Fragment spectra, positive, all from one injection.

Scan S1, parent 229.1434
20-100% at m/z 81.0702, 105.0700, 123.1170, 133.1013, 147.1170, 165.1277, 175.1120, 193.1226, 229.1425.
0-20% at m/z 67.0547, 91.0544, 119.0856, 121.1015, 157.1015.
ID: Tentative: FA 12:2;O2 (C12H20O4, [M+H]+). Retention time: 4.4 min.
Annotated peaks: 67.0547: C5H7+; 81.0702: C6H9+; 91.0544: C7H7+; 105.0700: C8H9+; 119.0856: C9H11+; 121.1015: C9H13+; 123.1170: C9H15+; 133.1013: C10H13+ (C2H8O4 lost); 147.1170: C11H15+ (CH6O4 lost); 157.1015: C12H13+ (H8O4 lost); 165.1277: C11H17O+ (CH2O2 + H2O lost); 175.1120: C12H15O+ (3 H2O lost); 193.1226: C12H17O2+ (2 H2O lost); 229.1425: C12H21O4+ precursor

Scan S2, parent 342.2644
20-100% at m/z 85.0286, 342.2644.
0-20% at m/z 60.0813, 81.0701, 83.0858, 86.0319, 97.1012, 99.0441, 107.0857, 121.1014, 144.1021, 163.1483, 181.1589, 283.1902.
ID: Level 3: CAR 12:1 | C19H35NO4 | [M+H]+. Double-bond position and branching are not determined. Retention time: 4.4 min.
Annotated peaks: 60.0813: C3H10N+; 85.0286: C4H5O2+; 163.1483: C12H19+; 283.1902: C16H27O4+ (C3H9N lost); 342.2644: C19H36NO4+ precursor

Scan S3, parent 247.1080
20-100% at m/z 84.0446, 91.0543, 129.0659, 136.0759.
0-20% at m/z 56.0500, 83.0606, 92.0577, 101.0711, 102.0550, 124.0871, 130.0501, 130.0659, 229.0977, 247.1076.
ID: Antineoplaston A10, C13H14N2O3, [M+H]+, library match (level 2). SMILES C1(NC(=O)Cc2ccccc2)CCC(=O)NC1=O. Belongs to Organic acids and derivatives / Carboxylic acids and derivatives. Retention time: 4.4 min.
Annotated peaks: 56.0500: C3H6N+; 83.0606: C4H7N2+; 84.0446: C4H6NO+; 91.0543: C7H7+ benzyl/tropylium; 101.0711: C4H9N2O+; 129.0659: C5H9N2O2+ (*NC1CCC(=O)NC1=O); 136.0759: C8H10NO+ (*NC(=O)Cc1ccccc1); 229.0977: C13H13N2O2+ (H2O lost); 247.1076: C13H15N2O3+ precursor

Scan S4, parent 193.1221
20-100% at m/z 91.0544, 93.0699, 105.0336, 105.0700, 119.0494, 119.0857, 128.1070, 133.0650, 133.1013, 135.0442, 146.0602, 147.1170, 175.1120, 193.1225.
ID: Composition C12H17O2+; not identified further. Estimated probability 1.00. Possibly an in-source product of S1. Retention time: 4.4 min.
Annotated peaks: 91.0544: C7H7+; 93.0699: C7H9+; 105.0336: C7H5O+ (C5H12O lost); 105.0700: C8H9+ (C4H8O2 lost); 119.0494: C8H7O+ (C4H10O lost); 119.0857: C9H11+ (C3H6O2 lost); 133.0650: C9H9O+ (C3H8O lost); 133.1013: C10H13+ (C2H4O2 lost); 135.0442: C8H7O2+ (C4H10 lost); 147.1170: C11H15+ (CH2O2 lost); 175.1120: C12H15O+ (H2O lost); 193.1225: C12H17O2+ precursor

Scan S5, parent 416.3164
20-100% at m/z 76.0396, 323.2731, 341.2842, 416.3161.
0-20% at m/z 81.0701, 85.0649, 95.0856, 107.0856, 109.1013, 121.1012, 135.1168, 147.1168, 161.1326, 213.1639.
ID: Composition C26H42NO3+; not identified further. Class: Steroids and steroid derivatives. Estimated probability 1.00. Retention time: 4.5 min.
Annotated peaks: 76.0396: C2H6NO2+; 81.0701: C6H9+; 85.0649: C5H9O+; 95.0856: C7H11+; 107.0856: C8H11+; 109.1013: C8H13+; 121.1012: C9H13+; 135.1168: C10H15+; 147.1168: C11H15+; 161.1326: C12H17+; 213.1639: C16H21+; 323.2731: C24H35+ (C2H7NO3 lost); 341.2842: C24H37O+ (C2H5NO2 lost); 416.3161: C26H42NO3+ precursor

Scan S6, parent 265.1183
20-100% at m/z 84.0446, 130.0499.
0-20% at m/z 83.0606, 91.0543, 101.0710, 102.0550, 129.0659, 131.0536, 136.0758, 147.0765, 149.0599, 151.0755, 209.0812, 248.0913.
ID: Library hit: Phenylacetylglutamine; C13H16N2O4; [M+H]+; NC(=O)CCC(NC(=O)Cc1ccccc1)C(=O)O. Retention time: 4.5 min.
Annotated peaks: 83.0606: C4H7N2+; 84.0446: C4H6NO+; 91.0543: C7H7+ benzyl/tropylium; 101.0710: C4H9N2O+; 102.0550: C4H8NO2+; 129.0659: C5H9N2O2+; 130.0499: C5H8NO3+ (*C(CCC(N)=O)C(=O)O); 136.0758: C8H10NO+ (*NC(=O)Cc1ccccc1); 147.0765: C5H11N2O3+ (*NC(CCC(N)=O)C(=O)O); 248.0913: C13H14NO4+ (NH3 lost)

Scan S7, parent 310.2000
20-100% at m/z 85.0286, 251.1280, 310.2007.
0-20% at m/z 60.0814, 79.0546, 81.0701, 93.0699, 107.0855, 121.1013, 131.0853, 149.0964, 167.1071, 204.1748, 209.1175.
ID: acylcarnitine; CAR 10:3; C17H27NO4; [M+H]+. Double-bond position and branching are not determined. Retention time: 4.6 min.
Annotated peaks: 60.0814: C3H10N+; 81.0701: C6H9+; 85.0286: C4H5O2+; 93.0699: C7H9+; 107.0855: C8H11+; 121.1013: C9H13+; 131.0853: C10H11+; 149.0964: C10H13O+; 167.1071: C10H15O2+; 209.1175: C12H17O3+; 251.1280: C14H19O4+ (C3H9N lost); 310.2007: C17H28NO4+ precursor

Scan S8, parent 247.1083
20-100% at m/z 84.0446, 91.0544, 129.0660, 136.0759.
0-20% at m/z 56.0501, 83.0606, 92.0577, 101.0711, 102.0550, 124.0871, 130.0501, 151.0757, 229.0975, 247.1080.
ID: [M+H]+, C13H14N2O3, O=C1CCC(NC(=O)Cc2ccccc2)C(=O)N1, Antineoplaston A10 [level 2]. Retention time: 4.6 min.
Annotated peaks: 56.0501: C3H6N+; 83.0606: C4H7N2+; 84.0446: C4H6NO+; 91.0544: C7H7+ benzyl/tropylium; 101.0711: C4H9N2O+; 129.0660: C5H9N2O2+ (*NC1CCC(=O)NC1=O); 136.0759: C8H10NO+ (*NC(=O)Cc1ccccc1); 229.0975: C13H13N2O2+ (H2O lost); 247.1080: C13H15N2O3+ precursor

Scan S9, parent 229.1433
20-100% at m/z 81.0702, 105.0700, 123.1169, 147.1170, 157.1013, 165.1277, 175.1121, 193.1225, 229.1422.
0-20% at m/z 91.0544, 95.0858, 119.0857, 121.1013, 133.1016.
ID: C12H20O4, [M+H]+: FA 12:2;O2 or an isomer (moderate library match). Class: fatty acid. Retention time: 4.6 min.
Annotated peaks: 81.0702: C6H9+; 91.0544: C7H7+; 95.0858: C7H11+; 105.0700: C8H9+; 119.0857: C9H11+; 121.1013: C9H13+; 123.1169: C9H15+; 133.1016: C10H13+ (C2H8O4 lost); 147.1170: C11H15+ (CH6O4 lost); 157.1013: C12H13+ (H8O4 lost); 165.1277: C11H17O+ (CH2O2 + H2O lost); 175.1121: C12H15O+ (3 H2O lost); 193.1225: C12H17O2+ (2 H2O lost); 229.1422: C12H21O4+ precursor

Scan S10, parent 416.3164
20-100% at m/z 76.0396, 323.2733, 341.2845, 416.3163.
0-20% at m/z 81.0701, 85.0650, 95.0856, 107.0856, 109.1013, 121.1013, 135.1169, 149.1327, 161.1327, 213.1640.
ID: Composition C26H42NO3+; not identified further. Class: Steroids and steroid derivatives. Estimated probability 1.00. Retention time: 4.6 min.
Annotated peaks: 76.0396: C2H6NO2+; 81.0701: C6H9+; 85.0650: C5H9O+; 95.0856: C7H11+; 107.0856: C8H11+; 109.1013: C8H13+; 121.1013: C9H13+; 135.1169: C10H15+; 149.1327: C11H17+; 161.1327: C12H17+; 213.1640: C16H21+; 323.2733: C24H35+ (C2H7NO3 lost); 341.2845: C24H37O+ (C2H5NO2 lost); 416.3163: C26H42NO3+ precursor

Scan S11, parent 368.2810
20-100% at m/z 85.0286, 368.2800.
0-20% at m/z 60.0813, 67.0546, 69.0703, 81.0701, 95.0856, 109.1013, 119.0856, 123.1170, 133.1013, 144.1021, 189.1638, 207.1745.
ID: acylcarnitine; CAR 14:2; C21H37NO4; [M+H]+. Retention time: 4.7 min.
Annotated peaks: 60.0813: C3H10N+; 81.0701: C6H9+; 85.0286: C4H5O2+; 95.0856: C7H11+; 189.1638: C14H21+; 368.2800: C21H38NO4+ precursor

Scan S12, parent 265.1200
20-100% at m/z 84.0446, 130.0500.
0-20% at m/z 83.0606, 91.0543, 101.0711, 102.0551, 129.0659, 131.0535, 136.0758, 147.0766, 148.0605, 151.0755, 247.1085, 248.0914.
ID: [M+H]+, C13H16N2O4, NC(=O)CCC(NC(=O)Cc1ccccc1)C(=O)O, Phenylacetylglutamine [level 2]. Retention time: 4.7 min.
Annotated peaks: 83.0606: C4H7N2+; 84.0446: C4H6NO+; 91.0543: C7H7+ benzyl/tropylium; 101.0711: C4H9N2O+; 102.0551: C4H8NO2+; 129.0659: C5H9N2O2+; 130.0500: C5H8NO3+ (*C(CCC(N)=O)C(=O)O); 136.0758: C8H10NO+ (*NC(=O)Cc1ccccc1); 147.0766: C5H11N2O3+ (*NC(CCC(N)=O)C(=O)O); 247.1085: C13H15N2O3+ (H2O lost); 248.0914: C13H14NO4+ (NH3 lost)

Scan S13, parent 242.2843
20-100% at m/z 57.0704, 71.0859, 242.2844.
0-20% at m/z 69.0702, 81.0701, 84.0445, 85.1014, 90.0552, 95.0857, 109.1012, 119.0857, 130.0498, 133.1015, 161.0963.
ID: Composition C16H36N+; not identified further. Class: Organonitrogen compounds. Estimated probability 1.00. Retention time: 4.7 min.
Annotated peaks: 57.0704: C4H9+; 69.0702: C5H9+; 71.0859: C5H11+; 85.1014: C6H13+; 242.2844: C16H36N+ precursor

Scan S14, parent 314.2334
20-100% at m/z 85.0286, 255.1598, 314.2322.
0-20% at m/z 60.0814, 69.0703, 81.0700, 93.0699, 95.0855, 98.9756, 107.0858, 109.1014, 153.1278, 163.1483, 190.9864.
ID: CAR 10:1, C17H31NO4, [M+H]+; acylcarnitine by its class-specific fragments. Retention time: 4.8 min.
Annotated peaks: 60.0814: C3H10N+; 69.0703: C5H9+; 81.0700: C6H9+; 85.0286: C4H5O2+; 93.0699: C7H9+; 95.0855: C7H11+; 107.0858: C8H11+; 109.1014: C8H13+; 153.1278: C10H17O+; 163.1483: C12H19+; 255.1598: C14H23O4+ (C3H9N lost); 314.2322: C17H32NO4+ precursor

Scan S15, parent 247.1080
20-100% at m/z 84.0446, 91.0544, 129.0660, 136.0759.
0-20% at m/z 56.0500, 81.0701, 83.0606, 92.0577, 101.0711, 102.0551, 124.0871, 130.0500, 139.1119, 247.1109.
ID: [M+H]+, C13H14N2O3, C(=O)(Cc1ccccc1)NC1CCC(=O)NC1=O, Antineoplaston A10 [level 2]. Retention time: 4.8 min.
Annotated peaks: 56.0500: C3H6N+; 83.0606: C4H7N2+; 84.0446: C4H6NO+; 91.0544: C7H7+ benzyl/tropylium; 101.0711: C4H9N2O+; 129.0660: C5H9N2O2+ (*NC1CCC(=O)NC1=O); 136.0759: C8H10NO+ (*NC(=O)Cc1ccccc1); 247.1109: C13H15N2O3+ precursor

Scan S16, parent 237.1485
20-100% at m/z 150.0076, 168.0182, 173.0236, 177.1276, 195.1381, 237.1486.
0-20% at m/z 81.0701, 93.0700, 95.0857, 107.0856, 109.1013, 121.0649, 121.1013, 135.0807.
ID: Composition C14H21O3+; not identified further. Estimated probability 1.00. Retention time: 4.8 min.
Annotated peaks: 81.0701: C6H9+; 93.0700: C7H9+; 95.0857: C7H11+; 107.0856: C8H11+; 109.1013: C8H13+; 121.0649: C8H9O+; 121.1013: C9H13+; 135.0807: C9H11O+; 177.1276: C12H17O+ (C2H4O2 lost); 195.1381: C12H19O2+ (C2H2O lost); 237.1486: C14H21O3+ precursor

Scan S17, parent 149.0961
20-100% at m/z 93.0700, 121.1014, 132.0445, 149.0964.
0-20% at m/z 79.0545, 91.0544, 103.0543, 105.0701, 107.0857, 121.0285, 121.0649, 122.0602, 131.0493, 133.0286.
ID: Composition C10H13O+; not identified further. Possibly formed in the source. Estimated probability 1.00. Retention time: 4.8 min.
Annotated peaks: 79.0545: C6H7+ (C4H6O lost); 91.0544: C7H7+ (C3H6O lost); 93.0700: C7H9+ (C3H4O lost); 103.0543: C8H7+ (C2H6O lost); 105.0701: C8H9+ (C2H4O lost); 107.0857: C8H11+ (C2H2O lost); 121.0649: C8H9O+ (C2H4 lost); 121.1014: C9H13+ (CO lost); 149.0964: C10H13O+ precursor

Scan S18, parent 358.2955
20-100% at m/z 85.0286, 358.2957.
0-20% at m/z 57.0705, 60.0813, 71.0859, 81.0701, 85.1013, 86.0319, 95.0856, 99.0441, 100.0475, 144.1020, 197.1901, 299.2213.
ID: Lipid: CAR 13:0 (C20H39NO4, [M+H]+). Branching and the place of the chain on the backbone are not determined. Retention time: 4.9 min.
Annotated peaks: 60.0813: C3H10N+; 85.0286: C4H5O2+; 99.0441: C5H7O2+; 197.1901: C13H25O+; 299.2213: C17H31O4+ (C3H9N lost); 358.2957: C20H40NO4+ precursor

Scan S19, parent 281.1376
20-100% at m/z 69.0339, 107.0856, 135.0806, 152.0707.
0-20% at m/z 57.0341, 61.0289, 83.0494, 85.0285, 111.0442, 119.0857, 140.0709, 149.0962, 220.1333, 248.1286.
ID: Composition C15H21O5+; not identified further. Estimated probability 1.00. Retention time: 4.9 min.
Annotated peaks: 57.0341: C3H5O+; 61.0289: C2H5O2+; 69.0339: C4H5O+; 83.0494: C5H7O+; 85.0285: C4H5O2+; 107.0856: C8H11+; 111.0442: C6H7O2+; 119.0857: C9H11+; 135.0806: C9H11O+; 149.0962: C10H13O+
Ranked candidates for C15H22O6 [M+H-H2O]+: Cc1ccc(C2OC(CO)C(O)C(C(O)CO)O2)cc1C, p=27%; Cc1ccc(C2OCC(O)C(C(O)C(O)CO)O2)cc1C, p=9%; Cc1ccc(C2OCC(O)C(C(O)C(O)CO)O2)c(C)c1, p=7%; none of these, p=57%

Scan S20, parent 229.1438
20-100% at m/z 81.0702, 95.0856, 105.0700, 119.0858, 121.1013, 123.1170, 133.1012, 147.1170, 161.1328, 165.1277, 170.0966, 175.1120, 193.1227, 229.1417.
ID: [M+H]+ of C12H20O4. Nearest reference: FA 12:2;O2; the fit is partial. (fatty acid). Retention time: 4.9 min.
Annotated peaks: 81.0702: C6H9+; 95.0856: C7H11+; 105.0700: C8H9+; 119.0858: C9H11+; 121.1013: C9H13+; 123.1170: C9H15+; 133.1012: C10H13+ (C2H8O4 lost); 147.1170: C11H15+ (CH6O4 lost); 165.1277: C11H17O+ (CH2O2 + H2O lost); 175.1120: C12H15O+ (3 H2O lost); 193.1227: C12H17O2+ (2 H2O lost); 229.1417: C12H21O4+ precursor

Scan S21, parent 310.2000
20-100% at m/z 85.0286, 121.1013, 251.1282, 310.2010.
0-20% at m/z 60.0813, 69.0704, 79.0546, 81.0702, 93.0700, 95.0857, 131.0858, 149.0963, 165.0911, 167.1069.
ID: Lipid: CAR 10:3 (C17H27NO4, [M+H]+). Double-bond position and branching are not determined. Retention time: 4.9 min.
Annotated peaks: 60.0813: C3H10N+; 85.0286: C4H5O2+; 93.0700: C7H9+; 95.0857: C7H11+; 121.1013: C9H13+; 131.0858: C10H11+; 149.0963: C10H13O+; 167.1069: C10H15O2+; 251.1282: C14H19O4+ (C3H9N lost); 310.2010: C17H28NO4+ precursor

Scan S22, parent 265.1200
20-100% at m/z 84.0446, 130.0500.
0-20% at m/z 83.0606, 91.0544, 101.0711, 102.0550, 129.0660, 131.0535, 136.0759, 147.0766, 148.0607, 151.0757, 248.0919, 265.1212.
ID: C13H16N2O4, seen as [M+H]+. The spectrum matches Phenylacetylglutamine, NC(=O)CCC(NC(=O)Cc1ccccc1)C(=O)O (MSI level 2). Class: Organic acids and derivatives / Carboxylic acids and derivatives. Retention time: 4.9 min.
Annotated peaks: 83.0606: C4H7N2+; 84.0446: C4H6NO+; 91.0544: C7H7+ benzyl/tropylium; 101.0711: C4H9N2O+; 102.0550: C4H8NO2+; 129.0660: C5H9N2O2+; 130.0500: C5H8NO3+ (*C(CCC(N)=O)C(=O)O); 136.0759: C8H10NO+ (*NC(=O)Cc1ccccc1); 147.0766: C5H11N2O3+ (*NC(CCC(N)=O)C(=O)O); 248.0919: C13H14NO4+ (NH3 lost); 265.1212: C13H17N2O4+ precursor

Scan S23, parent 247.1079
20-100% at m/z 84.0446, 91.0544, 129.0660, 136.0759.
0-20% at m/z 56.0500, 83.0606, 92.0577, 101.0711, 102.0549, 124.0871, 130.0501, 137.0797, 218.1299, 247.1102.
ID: Level 2: Antineoplaston A10 | C13H14N2O3 | [M+H]+ | O=C1CCC(NC(=O)Cc2ccccc2)C(=O)N1. Retention time: 5.0 min.
Annotated peaks: 56.0500: C3H6N+; 83.0606: C4H7N2+; 84.0446: C4H6NO+; 91.0544: C7H7+ benzyl/tropylium; 101.0711: C4H9N2O+; 129.0660: C5H9N2O2+ (*NC1CCC(=O)NC1=O); 136.0759: C8H10NO+ (*NC(=O)Cc1ccccc1); 247.1102: C13H15N2O3+ precursor

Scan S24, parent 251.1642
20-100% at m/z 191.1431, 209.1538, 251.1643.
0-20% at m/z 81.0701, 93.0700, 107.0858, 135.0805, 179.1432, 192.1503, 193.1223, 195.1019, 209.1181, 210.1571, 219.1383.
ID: Composition C15H23O3+; not identified further. Possibly formed in the source. Estimated probability 0.99. Retention time: 5.0 min.
Annotated peaks: 135.0805: C9H11O+; 179.1432: C12H19O+ (C3H4O2 lost); 191.1431: C13H19O+ (C2H4O2 lost); 193.1223: C12H17O2+ (C3H6O lost); 209.1181: C12H17O3+ (C3H6 lost); 209.1538: C13H21O2+ (C2H2O lost); 219.1383: C14H19O2+ (CH4O lost); 251.1643: C15H23O3+ precursor

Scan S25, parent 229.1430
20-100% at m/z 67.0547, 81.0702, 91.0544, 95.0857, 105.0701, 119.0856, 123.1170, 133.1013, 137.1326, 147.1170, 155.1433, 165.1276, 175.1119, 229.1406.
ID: Level 3: C12H20O4 | [M+H]+ | FA 12:2;O2 or isomer. The places of the oxygens and of any double bond are not determined. (fatty acid). Retention time: 5.1 min.
Annotated peaks: 67.0547: C5H7+; 81.0702: C6H9+; 91.0544: C7H7+; 95.0857: C7H11+; 105.0701: C8H9+; 119.0856: C9H11+; 123.1170: C9H15+; 133.1013: C10H13+ (C2H8O4 lost); 137.1326: C10H17+ (C2H4O4 lost); 147.1170: C11H15+ (CH6O4 lost); 165.1276: C11H17O+ (CH2O2 + H2O lost); 175.1119: C12H15O+ (3 H2O lost)

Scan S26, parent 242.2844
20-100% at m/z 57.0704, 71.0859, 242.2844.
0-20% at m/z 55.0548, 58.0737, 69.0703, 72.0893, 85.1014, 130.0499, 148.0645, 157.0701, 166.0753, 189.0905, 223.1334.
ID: Composition C16H36N+; not identified further. Class: Organonitrogen compounds. Estimated probability 1.00. Retention time: 5.1 min.
Annotated peaks: 57.0704: C4H9+; 71.0859: C5H11+; 85.1014: C6H13+; 242.2844: C16H36N+ precursor

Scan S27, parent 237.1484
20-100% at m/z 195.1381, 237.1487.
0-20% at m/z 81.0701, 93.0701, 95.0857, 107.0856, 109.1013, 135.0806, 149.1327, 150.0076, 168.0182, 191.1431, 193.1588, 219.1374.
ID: Composition C14H21O3+; not identified further. Estimated probability 1.00. Retention time: 5.1 min.
Annotated peaks: 81.0701: C6H9+; 93.0701: C7H9+; 95.0857: C7H11+; 107.0856: C8H11+; 109.1013: C8H13+; 135.0806: C9H11O+; 149.1327: C11H17+ (C3H4O3 lost); 191.1431: C13H19O+ (CH2O2 lost); 193.1588: C13H21O+ (CO2 lost); 195.1381: C12H19O2+ (C2H2O lost); 219.1374: C14H19O2+ (H2O lost); 237.1487: C14H21O3+ precursor

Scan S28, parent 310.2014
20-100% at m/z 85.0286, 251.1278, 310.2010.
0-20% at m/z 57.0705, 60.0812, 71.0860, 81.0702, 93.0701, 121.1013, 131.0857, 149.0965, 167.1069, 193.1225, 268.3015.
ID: Fragments are those of a acylcarnitine. Mass fits CAR 10:3, C17H27NO4, as [M+H]+. Retention time: 5.1 min.
Annotated peaks: 57.0705: C4H9+; 71.0860: C5H11+; 81.0702: C6H9+; 85.0286: C4H5O2+; 93.0701: C7H9+; 121.1013: C9H13+; 131.0857: C10H11+; 149.0965: C10H13O+; 167.1069: C10H15O2+; 193.1225: C12H17O2+; 251.1278: C14H19O4+ (C3H9N lost); 310.2010: C17H28NO4+ precursor

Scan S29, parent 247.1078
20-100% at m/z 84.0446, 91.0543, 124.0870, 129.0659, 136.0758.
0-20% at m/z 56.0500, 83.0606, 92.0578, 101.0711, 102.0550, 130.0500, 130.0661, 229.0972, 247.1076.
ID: Antineoplaston A10, C13H14N2O3, [M+H]+, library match (level 2). SMILES O=C1CCC(NC(=O)Cc2ccccc2)C(=O)N1. Belongs to Organic acids and derivatives > Carboxylic acids and derivatives. Retention time: 5.2 min.
Annotated peaks: 56.0500: C3H6N+; 83.0606: C4H7N2+; 84.0446: C4H6NO+; 91.0543: C7H7+ benzyl/tropylium; 101.0711: C4H9N2O+; 129.0659: C5H9N2O2+ (*NC1CCC(=O)NC1=O); 136.0758: C8H10NO+ (*NC(=O)Cc1ccccc1); 229.0972: C13H13N2O2+ (H2O lost); 247.1076: C13H15N2O3+ precursor

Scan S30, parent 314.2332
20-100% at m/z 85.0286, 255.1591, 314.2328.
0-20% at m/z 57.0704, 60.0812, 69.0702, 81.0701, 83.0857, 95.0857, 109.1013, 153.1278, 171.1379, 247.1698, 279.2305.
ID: CAR 10:1, C17H31NO4, [M+H]+; acylcarnitine by its class-specific fragments. Retention time: 5.2 min.
Annotated peaks: 57.0704: C4H9+; 60.0812: C3H10N+; 69.0702: C5H9+; 81.0701: C6H9+; 83.0857: C6H11+; 85.0286: C4H5O2+; 95.0857: C7H11+; 109.1013: C8H13+; 153.1278: C10H17O+; 255.1591: C14H23O4+ (C3H9N lost); 314.2328: C17H32NO4+ precursor

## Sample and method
Sample origin: Homo sapiens
Acquired on: Q Exactive
Study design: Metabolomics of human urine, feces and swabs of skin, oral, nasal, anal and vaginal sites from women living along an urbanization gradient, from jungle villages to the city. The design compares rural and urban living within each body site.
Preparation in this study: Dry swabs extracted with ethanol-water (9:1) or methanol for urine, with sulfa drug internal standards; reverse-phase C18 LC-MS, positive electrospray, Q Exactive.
Clinical group: healthy
Extract: methanol
Material: urine
Method: C18 positive ESI, Q Exactive
Dataset: Amerindians UrbanizationGradient
Repository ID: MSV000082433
